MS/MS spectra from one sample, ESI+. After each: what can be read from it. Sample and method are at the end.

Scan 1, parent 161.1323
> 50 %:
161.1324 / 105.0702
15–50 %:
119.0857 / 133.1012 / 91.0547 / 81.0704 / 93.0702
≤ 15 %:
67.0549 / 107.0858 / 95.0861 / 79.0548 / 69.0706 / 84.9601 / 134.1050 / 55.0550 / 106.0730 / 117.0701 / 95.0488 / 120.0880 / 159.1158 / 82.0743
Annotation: The ion is C12H17+. (p = 0.99). RT 4.6 min.
Fragment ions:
- 55.0550 = C4H7+
- 67.0549 = C5H7+ loss of C7H10
- 69.0706 = C5H9+ loss of C7H8
- 79.0548 = C6H7+ loss of C6H10
- 81.0704 = C6H9+ loss of C6H8
- 91.0547 = C7H7+ loss of C5H10
- 93.0702 = C7H9+ loss of C5H8
- 95.0861 = C7H11+ loss of C5H6
- 105.0702 = C8H9+ loss of C4H8
- 107.0858 = C8H11+ loss of C4H6
- 117.0701 = C9H9+ loss of C3H8
- 119.0857 = C9H11+ loss of C3H6
- 133.1012 = C10H13+ loss of C2H4
- 161.1324 = C12H17+ precursor

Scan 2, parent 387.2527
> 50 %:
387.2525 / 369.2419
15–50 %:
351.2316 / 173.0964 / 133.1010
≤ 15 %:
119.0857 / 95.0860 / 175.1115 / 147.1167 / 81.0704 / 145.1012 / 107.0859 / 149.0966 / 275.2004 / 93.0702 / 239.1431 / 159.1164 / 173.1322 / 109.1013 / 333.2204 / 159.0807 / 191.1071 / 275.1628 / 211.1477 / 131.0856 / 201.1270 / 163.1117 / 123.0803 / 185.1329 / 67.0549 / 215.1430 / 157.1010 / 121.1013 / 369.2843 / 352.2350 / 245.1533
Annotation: Level 3: related to the [M+H-2H2O]+ ion of Muricholic acid, CC(CCC(=O)O)C1CCC2C3C(O)C(O)C4CC(O)CCC4(C)C3CCC12C, with +O -H2 (+13.9793 Da). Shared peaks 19, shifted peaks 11. Ion formula C24H35O4+. The formula is firmer than the structure. RT 4.8 min.
Fragment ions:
- 67.0549 = C5H7+
- 81.0704 = C6H9+
- 93.0702 = C7H9+
- 95.0860 = C7H11+
- 107.0859 = C8H11+
- 109.1013 = C8H13+
- 119.0857 = C9H11+
- 121.1013 = C9H13+
- 123.0803 = C8H11O+
- 131.0856 = C10H11+
- 133.1010 = C10H13+
- 145.1012 = C11H13+
- 147.1167 = C11H15+
- 149.0966 = C10H13O+
- 157.1010 = C12H13+
- 159.0807 = C11H11O+
- 159.1164 = C12H15+
- 163.1117 = C11H15O+
- 173.0964 = C12H13O+
- 173.1322 = C13H17+
- 175.1115 = C12H15O+
- 185.1329 = C14H17+
- 191.1071 = C12H15O2+
- 201.1270 = C14H17O+
- 245.1533 = C16H21O2+
- 351.2316 = C24H31O2+ loss of 2 H2O
- 369.2419 = C24H33O3+ loss of H2O
- 387.2525 = C24H35O4+ precursor

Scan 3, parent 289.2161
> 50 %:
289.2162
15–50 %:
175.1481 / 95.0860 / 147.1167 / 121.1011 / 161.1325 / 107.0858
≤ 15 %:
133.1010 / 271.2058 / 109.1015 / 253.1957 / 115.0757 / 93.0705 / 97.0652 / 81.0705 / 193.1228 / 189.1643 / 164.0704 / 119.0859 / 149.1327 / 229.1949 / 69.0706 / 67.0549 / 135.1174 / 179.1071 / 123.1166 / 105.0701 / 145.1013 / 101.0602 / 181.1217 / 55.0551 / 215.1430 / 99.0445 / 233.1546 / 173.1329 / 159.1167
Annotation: The ion is C19H29O2+. (p = 1.00). RT 4.3 min.
Fragment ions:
- 55.0551 = C4H7+
- 67.0549 = C5H7+
- 69.0706 = C5H9+
- 81.0705 = C6H9+
- 93.0705 = C7H9+
- 95.0860 = C7H11+
- 97.0652 = C6H9O+
- 99.0445 = C5H7O2+
- 101.0602 = C5H9O2+
- 105.0701 = C8H9+
- 107.0858 = C8H11+
- 109.1015 = C8H13+
- 115.0757 = C6H11O2+
- 119.0859 = C9H11+
- 121.1011 = C9H13+
- 123.1166 = C9H15+
- 133.1010 = C10H13+
- 135.1174 = C10H15+
- 145.1013 = C11H13+
- 147.1167 = C11H15+
- 149.1327 = C11H17+
- 159.1167 = C12H15+
- 161.1325 = C12H17+
- 173.1329 = C13H17+
- 175.1481 = C13H19+
- 179.1071 = C11H15O2+
- 181.1217 = C11H17O2+
- 189.1643 = C14H21+
- 193.1228 = C12H17O2+ loss of C7H12
- 215.1430 = C15H19O+ loss of C4H10O
- 229.1949 = C17H25+ loss of C2H4O2
- 233.1546 = C15H21O2+ loss of C4H8
- 253.1957 = C19H25+ loss of 2 H2O
- 271.2058 = C19H27O+ loss of H2O
- 289.2162 = C19H29O2+ precursor
Candidates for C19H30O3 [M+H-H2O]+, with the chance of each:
- Oxandrolone, CC12COC(=O)CC1CCC1C2CCC2(C)C1CCC2(C)O 8%
- CC12CCC(=O)OC1CCC1C2CCC2(C)C1CCC2(C)O 5%
- none of these 87%

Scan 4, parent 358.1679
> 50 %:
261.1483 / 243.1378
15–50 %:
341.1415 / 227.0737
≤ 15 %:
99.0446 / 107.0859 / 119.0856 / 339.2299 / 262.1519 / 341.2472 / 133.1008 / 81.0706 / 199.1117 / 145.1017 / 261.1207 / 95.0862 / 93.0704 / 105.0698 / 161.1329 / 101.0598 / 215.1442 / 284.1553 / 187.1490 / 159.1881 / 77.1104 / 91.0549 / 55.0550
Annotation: The ion is C17H28NO5S+. (p = 0.97). RT 4.4 min.
Fragment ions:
- 81.0706 = C6H9+
- 93.0704 = C7H9+
- 95.0862 = C7H11+
- 99.0446 = C5H7O2+
- 101.0598 = C5H9O2+
- 105.0698 = C8H9+
- 107.0859 = C8H11+
- 119.0856 = C9H11+
- 133.1008 = C10H13+
- 145.1017 = C11H13+
- 161.1329 = C12H17+
- 199.1117 = C14H15O+
- 215.1442 = C15H19O+
- 227.0737 = C11H15O3S+
- 243.1378 = C16H19O2+
- 261.1483 = C16H21O3+ loss of CH7NO2S
- 341.1415 = C17H25O5S+ loss of NH3

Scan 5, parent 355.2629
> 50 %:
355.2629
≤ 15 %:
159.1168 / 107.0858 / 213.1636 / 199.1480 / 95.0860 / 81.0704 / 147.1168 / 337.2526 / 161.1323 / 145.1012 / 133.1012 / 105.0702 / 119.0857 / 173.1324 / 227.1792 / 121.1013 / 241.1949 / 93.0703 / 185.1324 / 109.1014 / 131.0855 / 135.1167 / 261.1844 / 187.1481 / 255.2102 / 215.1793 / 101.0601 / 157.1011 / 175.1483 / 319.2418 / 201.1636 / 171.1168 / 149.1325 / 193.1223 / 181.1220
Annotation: The ion is C24H35O2+. Class: Steroids and steroid derivatives. (p = 1.00). RT 4.7 min.
Fragment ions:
- 81.0704 = C6H9+
- 93.0703 = C7H9+
- 95.0860 = C7H11+
- 101.0601 = C5H9O2+
- 105.0702 = C8H9+
- 107.0858 = C8H11+
- 109.1014 = C8H13+
- 119.0857 = C9H11+
- 121.1013 = C9H13+
- 131.0855 = C10H11+
- 133.1012 = C10H13+
- 135.1167 = C10H15+
- 145.1012 = C11H13+
- 147.1168 = C11H15+
- 149.1325 = C11H17+
- 157.1011 = C12H13+
- 159.1168 = C12H15+
- 161.1323 = C12H17+
- 171.1168 = C13H15+
- 173.1324 = C13H17+
- 175.1483 = C13H19+
- 181.1220 = C11H17O2+
- 185.1324 = C14H17+
- 187.1481 = C14H19+
- 193.1223 = C12H17O2+
- 199.1480 = C15H19+
- 201.1636 = C15H21+
- 213.1636 = C16H21+
- 215.1793 = C16H23+
- 227.1792 = C17H23+
- 241.1949 = C18H25+
- 255.2102 = C19H27+
- 261.1844 = C17H25O2+ loss of C7H10
- 319.2418 = C24H31+ loss of 2 H2O
- 337.2526 = C24H33O+ loss of H2O
- 355.2629 = C24H35O2+ precursor

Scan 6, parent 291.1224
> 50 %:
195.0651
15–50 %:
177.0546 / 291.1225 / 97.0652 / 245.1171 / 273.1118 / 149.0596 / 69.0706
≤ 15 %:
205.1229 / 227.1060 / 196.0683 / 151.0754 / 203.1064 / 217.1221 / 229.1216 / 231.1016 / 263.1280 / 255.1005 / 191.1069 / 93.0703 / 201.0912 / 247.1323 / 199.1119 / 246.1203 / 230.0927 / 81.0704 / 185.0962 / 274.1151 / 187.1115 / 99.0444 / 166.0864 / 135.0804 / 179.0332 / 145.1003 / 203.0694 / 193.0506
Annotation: Ion C16H19O5+, likely [M+H]+ of C16H18O5; structure open. (p = 0.81). RT 4.7 min.
Fragment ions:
- 69.0706 = C5H9+
- 97.0652 = C6H9O+
- 149.0596 = C9H9O2+
- 151.0754 = C9H11O2+
- 177.0546 = C10H9O3+
- 195.0651 = C10H11O4+ loss of C6H8O
- 203.1064 = C13H15O2+ loss of C3H4O3
- 205.1229 = C13H17O2+ loss of C3H2O3
- 217.1221 = C14H17O2+ loss of C2H2O3
- 227.1060 = C15H15O2+ loss of CH2O2 + H2O
- 245.1171 = C15H17O3+ loss of CH2O2
- 273.1118 = C16H17O4+ loss of H2O
- 291.1225 = C16H19O5+ precursor

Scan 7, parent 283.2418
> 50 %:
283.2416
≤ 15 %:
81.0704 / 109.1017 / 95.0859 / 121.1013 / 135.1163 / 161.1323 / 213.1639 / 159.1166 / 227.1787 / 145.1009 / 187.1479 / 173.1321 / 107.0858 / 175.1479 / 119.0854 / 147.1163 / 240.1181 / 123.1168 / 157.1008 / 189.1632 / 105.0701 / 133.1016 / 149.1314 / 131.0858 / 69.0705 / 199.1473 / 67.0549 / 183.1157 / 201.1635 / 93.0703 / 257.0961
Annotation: The ion is C21H31+. (p = 0.95). RT 4.5 min.
Fragment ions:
- 67.0549 = C5H7+
- 69.0705 = C5H9+
- 81.0704 = C6H9+
- 93.0703 = C7H9+
- 95.0859 = C7H11+
- 105.0701 = C8H9+
- 107.0858 = C8H11+
- 109.1017 = C8H13+
- 119.0854 = C9H11+
- 121.1013 = C9H13+
- 123.1168 = C9H15+
- 131.0858 = C10H11+
- 133.1016 = C10H13+
- 135.1163 = C10H15+
- 145.1009 = C11H13+
- 147.1163 = C11H15+
- 157.1008 = C12H13+
- 159.1166 = C12H15+
- 161.1323 = C12H17+
- 173.1321 = C13H17+
- 175.1479 = C13H19+
- 187.1479 = C14H19+ loss of C7H12
- 189.1632 = C14H21+ loss of C7H10
- 201.1635 = C15H21+ loss of C6H10
- 213.1639 = C16H21+ loss of C5H10
- 283.2416 = C21H31+ precursor
Candidates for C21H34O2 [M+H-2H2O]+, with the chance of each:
- C=CC1CCC2C3C(O)CC4CC(O)CCC4(C)C3CCC12C 13%
- C=CC1CCC2C3CCC4CC(O)CCC4(C)C3CC(O)C12C 9%
- none of these 78%

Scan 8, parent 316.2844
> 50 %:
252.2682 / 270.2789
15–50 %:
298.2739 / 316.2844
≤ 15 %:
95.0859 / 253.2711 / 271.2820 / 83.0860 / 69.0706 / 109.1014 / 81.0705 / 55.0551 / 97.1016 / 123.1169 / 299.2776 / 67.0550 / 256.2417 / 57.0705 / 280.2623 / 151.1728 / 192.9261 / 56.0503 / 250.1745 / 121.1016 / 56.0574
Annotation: Ion C18H38NO3+, likely [M+H]+ of C18H37NO3; structure open. (p = 0.99). RT 4.8 min.
Fragment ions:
- 55.0551 = C4H7+
- 69.0706 = C5H9+
- 81.0705 = C6H9+
- 83.0860 = C6H11+
- 95.0859 = C7H11+
- 97.1016 = C7H13+
- 109.1014 = C8H13+
- 252.2682 = C17H34N+ loss of CH2O2 + H2O
- 270.2789 = C17H36NO+ loss of CH2O2
- 298.2739 = C18H36NO2+ loss of H2O
- 316.2844 = C18H38NO3+ precursor
Candidates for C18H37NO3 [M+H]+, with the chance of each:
- 2-amino-3-hydroxyoctadecanoic acid, CCCCCCCCCCCCCCCC(O)C(N)C(=O)O 30%
- 2-amino-18-hydroxyoctadecanoic acid, NC(CCCCCCCCCCCCCCCCO)C(=O)O 11%
- 2-amino-12-hydroxyoctadecanoic acid, CCCCCCC(O)CCCCCCCCCC(N)C(=O)O 6%
- none of these 53%

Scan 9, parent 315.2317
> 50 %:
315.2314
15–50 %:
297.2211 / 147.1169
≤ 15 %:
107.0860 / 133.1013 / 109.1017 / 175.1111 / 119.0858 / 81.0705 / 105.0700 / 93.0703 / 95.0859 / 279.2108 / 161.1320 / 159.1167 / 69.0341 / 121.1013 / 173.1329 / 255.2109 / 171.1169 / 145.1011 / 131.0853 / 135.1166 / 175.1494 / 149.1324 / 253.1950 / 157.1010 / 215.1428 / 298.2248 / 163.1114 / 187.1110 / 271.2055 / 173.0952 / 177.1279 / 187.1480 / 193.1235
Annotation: The ion is C21H31O2+. Class: Steroids and steroid derivatives. (p = 1.00). RT 4.5 min.
Fragment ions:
- 69.0341 = C4H5O+
- 81.0705 = C6H9+
- 93.0703 = C7H9+
- 95.0859 = C7H11+
- 105.0700 = C8H9+
- 107.0860 = C8H11+
- 109.1017 = C8H13+
- 119.0858 = C9H11+
- 121.1013 = C9H13+
- 131.0853 = C10H11+
- 133.1013 = C10H13+
- 135.1166 = C10H15+
- 145.1011 = C11H13+
- 147.1169 = C11H15+
- 149.1324 = C11H17+
- 157.1010 = C12H13+
- 159.1167 = C12H15+
- 161.1320 = C12H17+
- 163.1114 = C11H15O+
- 171.1169 = C13H15+
- 173.1329 = C13H17+
- 175.1111 = C12H15O+
- 175.1494 = C13H19+
- 177.1279 = C12H17O+
- 187.1480 = C14H19+
- 193.1235 = C12H17O2+
- 215.1428 = C15H19O+
- 253.1950 = C19H25+ loss of C2H6O2
- 255.2109 = C19H27+ loss of C2H4O2
- 271.2055 = C19H27O+ loss of C2H4O
- 279.2108 = C21H27+ loss of 2 H2O
- 297.2211 = C21H29O+ loss of H2O
- 315.2314 = C21H31O2+ precursor

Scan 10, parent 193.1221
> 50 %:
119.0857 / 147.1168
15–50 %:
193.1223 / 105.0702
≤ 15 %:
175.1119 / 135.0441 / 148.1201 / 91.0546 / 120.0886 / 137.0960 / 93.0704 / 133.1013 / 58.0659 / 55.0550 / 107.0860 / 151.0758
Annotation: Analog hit: Methyl jasmonate | CCC=CCC1C(=O)CCC1CC(=O)OC | [M+H-H2O]+ | delta -14.0157 | -CH2. 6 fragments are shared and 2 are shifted. Ion formula C12H17O2+. Treat the relationship as a lead only. RT 4.6 min.
Fragment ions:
- 55.0550 = C4H7+
- 91.0546 = C7H7+
- 93.0704 = C7H9+
- 105.0702 = C8H9+ loss of C4H8O2
- 107.0860 = C8H11+ loss of C4H6O2
- 119.0857 = C9H11+ loss of C3H6O2
- 133.1013 = C10H13+ loss of C2H4O2
- 147.1168 = C11H15+ loss of CH2O2
- 151.0758 = C9H11O2+ loss of C3H6
- 175.1119 = C12H15O+ loss of H2O
- 193.1223 = C12H17O2+ precursor

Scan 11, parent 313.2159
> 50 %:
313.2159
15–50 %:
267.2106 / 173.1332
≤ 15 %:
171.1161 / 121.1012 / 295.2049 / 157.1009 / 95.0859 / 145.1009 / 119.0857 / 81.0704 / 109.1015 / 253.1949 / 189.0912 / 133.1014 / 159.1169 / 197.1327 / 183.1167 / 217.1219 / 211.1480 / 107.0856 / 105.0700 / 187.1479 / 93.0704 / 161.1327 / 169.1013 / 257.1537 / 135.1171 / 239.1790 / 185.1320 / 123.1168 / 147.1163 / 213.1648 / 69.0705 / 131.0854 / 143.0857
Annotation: The ion is C21H29O2+. (p = 1.00). RT 4.6 min.
Fragment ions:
- 69.0705 = C5H9+
- 81.0704 = C6H9+
- 93.0704 = C7H9+
- 95.0859 = C7H11+
- 105.0700 = C8H9+
- 107.0856 = C8H11+
- 109.1015 = C8H13+
- 119.0857 = C9H11+
- 121.1012 = C9H13+
- 123.1168 = C9H15+
- 131.0854 = C10H11+
- 133.1014 = C10H13+
- 135.1171 = C10H15+
- 143.0857 = C11H11+
- 145.1009 = C11H13+
- 147.1163 = C11H15+
- 157.1009 = C12H13+
- 159.1169 = C12H15+
- 161.1327 = C12H17+
- 169.1013 = C13H13+
- 171.1161 = C13H15+
- 173.1332 = C13H17+
- 183.1167 = C14H15+
- 185.1320 = C14H17+
- 187.1479 = C14H19+
- 189.0912 = C12H13O2+
- 197.1327 = C15H17+
- 211.1480 = C16H19+
- 213.1648 = C16H21+
- 217.1219 = C14H17O2+ loss of C7H12
- 239.1790 = C18H23+ loss of C3H6O2
- 253.1949 = C19H25+ loss of C2H4O2
- 257.1537 = C17H21O2+ loss of C4H8
- 267.2106 = C20H27+ loss of CH2O2
- 313.2159 = C21H29O2+ precursor

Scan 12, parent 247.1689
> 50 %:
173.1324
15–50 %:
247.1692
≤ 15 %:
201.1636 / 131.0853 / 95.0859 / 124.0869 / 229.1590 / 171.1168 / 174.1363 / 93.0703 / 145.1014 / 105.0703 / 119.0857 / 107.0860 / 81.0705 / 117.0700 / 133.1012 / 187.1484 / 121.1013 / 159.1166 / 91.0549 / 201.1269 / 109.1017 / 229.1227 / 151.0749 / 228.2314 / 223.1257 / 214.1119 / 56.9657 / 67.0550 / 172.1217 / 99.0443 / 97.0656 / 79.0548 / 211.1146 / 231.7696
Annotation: The ion is C16H23O2+. (p = 1.00). RT 4.6 min.
Fragment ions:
- 93.0703 = C7H9+
- 95.0859 = C7H11+
- 105.0703 = C8H9+
- 119.0857 = C9H11+
- 131.0853 = C10H11+
- 145.1014 = C11H13+
- 171.1168 = C13H15+ loss of C3H8O2
- 173.1324 = C13H17+ loss of C3H6O2
- 201.1636 = C15H21+ loss of CH2O2
- 229.1590 = C16H21O+ loss of H2O
- 247.1692 = C16H23O2+ precursor

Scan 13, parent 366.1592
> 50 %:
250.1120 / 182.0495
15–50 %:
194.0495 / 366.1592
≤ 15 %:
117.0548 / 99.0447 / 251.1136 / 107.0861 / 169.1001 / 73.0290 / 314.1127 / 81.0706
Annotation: Ion C16H24N5O3S+, likely [M+H]+ of C16H23N5O3S; structure open. Class: Purine nucleosides. (p = 0.95). RT 4.4 min.
Fragment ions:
- 99.0447 = C5H7O2+
- 117.0548 = C5H9O3+
- 182.0495 = C6H8N5S+
- 194.0495 = C7H8N5S+
- 250.1120 = C11H16N5S+
- 366.1592 = C16H24N5O3S+ precursor
Candidates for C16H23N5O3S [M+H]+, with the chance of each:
- CSc1nc(NCC=C(C)C)c2ncn(C3CC(O)C(CO)O3)c2n1 (in silico) 19%
- none of these 81%

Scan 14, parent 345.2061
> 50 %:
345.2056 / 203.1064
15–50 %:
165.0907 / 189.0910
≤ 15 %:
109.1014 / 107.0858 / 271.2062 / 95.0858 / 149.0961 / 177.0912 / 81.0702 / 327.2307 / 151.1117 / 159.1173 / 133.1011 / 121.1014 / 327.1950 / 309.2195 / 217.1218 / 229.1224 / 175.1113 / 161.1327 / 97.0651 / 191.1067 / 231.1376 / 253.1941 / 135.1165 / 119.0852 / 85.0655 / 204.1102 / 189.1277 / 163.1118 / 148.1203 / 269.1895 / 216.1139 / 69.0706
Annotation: The ion is C21H29O4+. (p = 0.99). RT 4.7 min.
Fragment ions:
- 69.0706 = C5H9+
- 81.0702 = C6H9+
- 85.0655 = C5H9O+
- 95.0858 = C7H11+
- 97.0651 = C6H9O+
- 107.0858 = C8H11+
- 109.1014 = C8H13+
- 119.0852 = C9H11+
- 121.1014 = C9H13+
- 133.1011 = C10H13+
- 135.1165 = C10H15+
- 149.0961 = C10H13O+
- 151.1117 = C10H15O+
- 159.1173 = C12H15+
- 161.1327 = C12H17+
- 163.1118 = C11H15O+
- 165.0907 = C10H13O2+
- 175.1113 = C12H15O+
- 177.0912 = C11H13O2+
- 189.0910 = C12H13O2+
- 189.1277 = C13H17O+
- 191.1067 = C12H15O2+
- 203.1064 = C13H15O2+
- 217.1218 = C14H17O2+
- 229.1224 = C15H17O2+
- 231.1376 = C15H19O2+
- 269.1895 = C19H25O+ loss of C2H4O3
- 271.2062 = C19H27O+ loss of C2H2O3
- 327.1950 = C21H27O3+ loss of H2O
- 345.2056 = C21H29O4+ precursor

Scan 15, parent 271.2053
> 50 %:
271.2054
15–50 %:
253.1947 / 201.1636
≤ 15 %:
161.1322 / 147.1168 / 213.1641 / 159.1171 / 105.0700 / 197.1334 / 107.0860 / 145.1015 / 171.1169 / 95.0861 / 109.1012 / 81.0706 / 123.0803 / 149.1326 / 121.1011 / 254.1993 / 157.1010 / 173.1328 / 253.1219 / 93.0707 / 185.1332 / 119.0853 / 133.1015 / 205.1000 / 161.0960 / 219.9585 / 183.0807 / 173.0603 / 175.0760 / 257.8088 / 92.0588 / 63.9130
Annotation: The ion is C19H27O+. Class: Steroids and steroid derivatives. (p = 1.00). RT 4.5 min.
Fragment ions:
- 81.0706 = C6H9+
- 93.0707 = C7H9+
- 95.0861 = C7H11+
- 105.0700 = C8H9+
- 107.0860 = C8H11+
- 109.1012 = C8H13+
- 119.0853 = C9H11+
- 121.1011 = C9H13+
- 123.0803 = C8H11O+
- 133.1015 = C10H13+
- 145.1015 = C11H13+
- 147.1168 = C11H15+
- 149.1326 = C11H17+
- 157.1010 = C12H13+
- 159.1171 = C12H15+
- 161.0960 = C11H13O+
- 161.1322 = C12H17+
- 171.1169 = C13H15+
- 173.1328 = C13H17+ loss of C6H10O
- 185.1332 = C14H17+ loss of C5H10O
- 197.1334 = C15H17+ loss of C4H10O
- 201.1636 = C15H21+ loss of C4H6O
- 213.1641 = C16H21+ loss of C3H6O
- 253.1947 = C19H25+ loss of H2O
- 271.2054 = C19H27O+ precursor

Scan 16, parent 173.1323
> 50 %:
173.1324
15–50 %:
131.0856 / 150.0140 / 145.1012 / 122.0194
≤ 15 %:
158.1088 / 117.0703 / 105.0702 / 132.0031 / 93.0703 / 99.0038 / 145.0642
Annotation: The ion is C13H17+. (p = 0.95). RT 4.5 min.
Fragment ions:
- 93.0703 = C7H9+ loss of C6H8
- 105.0702 = C8H9+ loss of C5H8
- 117.0703 = C9H9+ loss of C4H8
- 131.0856 = C10H11+ loss of C3H6
- 145.1012 = C11H13+ loss of C2H4
- 158.1088 = C12H14+•
- 173.1324 = C13H17+ precursor
Candidates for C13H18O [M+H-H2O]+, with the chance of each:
- 1,4,4-trimethyl-2,3-dihydronaphthalen-1-ol, CC1(C)CCC(C)(O)c2ccccc21 4%
- 2-(5,6,7,8-tetrahydronaphthalen-2-yl)propan-2-ol, CC(C)(O)c1ccc2c(c1)CCCC2 4%
- 2-(5,6,7,8-tetrahydronaphthalen-1-yl)propan-2-ol, CC(C)(O)c1cccc2c1CCCC2 3%
- none of these 89%

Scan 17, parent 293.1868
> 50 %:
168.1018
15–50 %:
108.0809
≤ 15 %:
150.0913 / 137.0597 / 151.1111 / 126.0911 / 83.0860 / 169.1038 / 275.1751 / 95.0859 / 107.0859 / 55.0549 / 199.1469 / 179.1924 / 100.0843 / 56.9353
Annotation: The ion is C16H25N2O3+. (p = 0.98). RT 4.8 min.
Fragment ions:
- 83.0860 = C6H11+
- 108.0809 = C7H10N+
- 126.0911 = C7H12NO+
- 137.0597 = C8H9O2+
- 150.0913 = C9H12NO+
- 151.1111 = C10H15O+
- 168.1018 = C9H14NO2+
- 275.1751 = C16H23N2O2+ loss of H2O

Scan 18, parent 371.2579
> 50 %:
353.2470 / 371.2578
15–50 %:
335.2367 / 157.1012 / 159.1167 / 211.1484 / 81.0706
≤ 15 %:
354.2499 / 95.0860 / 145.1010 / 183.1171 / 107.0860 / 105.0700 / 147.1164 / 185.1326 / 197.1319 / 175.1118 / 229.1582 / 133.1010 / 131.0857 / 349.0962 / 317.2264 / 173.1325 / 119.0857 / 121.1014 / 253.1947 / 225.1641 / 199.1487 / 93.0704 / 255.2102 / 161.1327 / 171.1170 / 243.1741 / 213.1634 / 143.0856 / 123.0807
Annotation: The ion is C24H35O3+. Class: Steroids and steroid derivatives. (p = 1.00). RT 4.4 min.
Fragment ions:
- 81.0706 = C6H9+
- 93.0704 = C7H9+
- 95.0860 = C7H11+
- 105.0700 = C8H9+
- 107.0860 = C8H11+
- 119.0857 = C9H11+
- 121.1014 = C9H13+
- 123.0807 = C8H11O+
- 131.0857 = C10H11+
- 133.1010 = C10H13+
- 143.0856 = C11H11+
- 145.1010 = C11H13+
- 147.1164 = C11H15+
- 157.1012 = C12H13+
- 159.1167 = C12H15+
- 161.1327 = C12H17+
- 171.1170 = C13H15+
- 173.1325 = C13H17+
- 175.1118 = C12H15O+
- 183.1171 = C14H15+
- 185.1326 = C14H17+
- 197.1319 = C15H17+
- 199.1487 = C15H19+
- 211.1484 = C16H19+
- 213.1634 = C16H21+
- 225.1641 = C17H21+
- 229.1582 = C16H21O+
- 243.1741 = C17H23O+
- 253.1947 = C19H25+
- 255.2102 = C19H27+
- 317.2264 = C24H29+ loss of 3 H2O
- 335.2367 = C24H31O+ loss of 2 H2O
- 353.2470 = C24H33O2+ loss of H2O
- 371.2578 = C24H35O3+ precursor

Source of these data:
Organism: Rattus norvegicus
MS platform: Q Exactive
Treatment: prebiotic diet (GOS and polydextrose)
Strain: Sprague Dawley
Time: time point 3
Extract: methanol-water methanol-water (1:1)
Latitude and longitude as deposited: 42.06 N, 87.67 W
Material: feces
Method: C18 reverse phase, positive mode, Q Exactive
Sleep: ad libitum
Dataset: ONR Primary - Stool and Plasma
Tags: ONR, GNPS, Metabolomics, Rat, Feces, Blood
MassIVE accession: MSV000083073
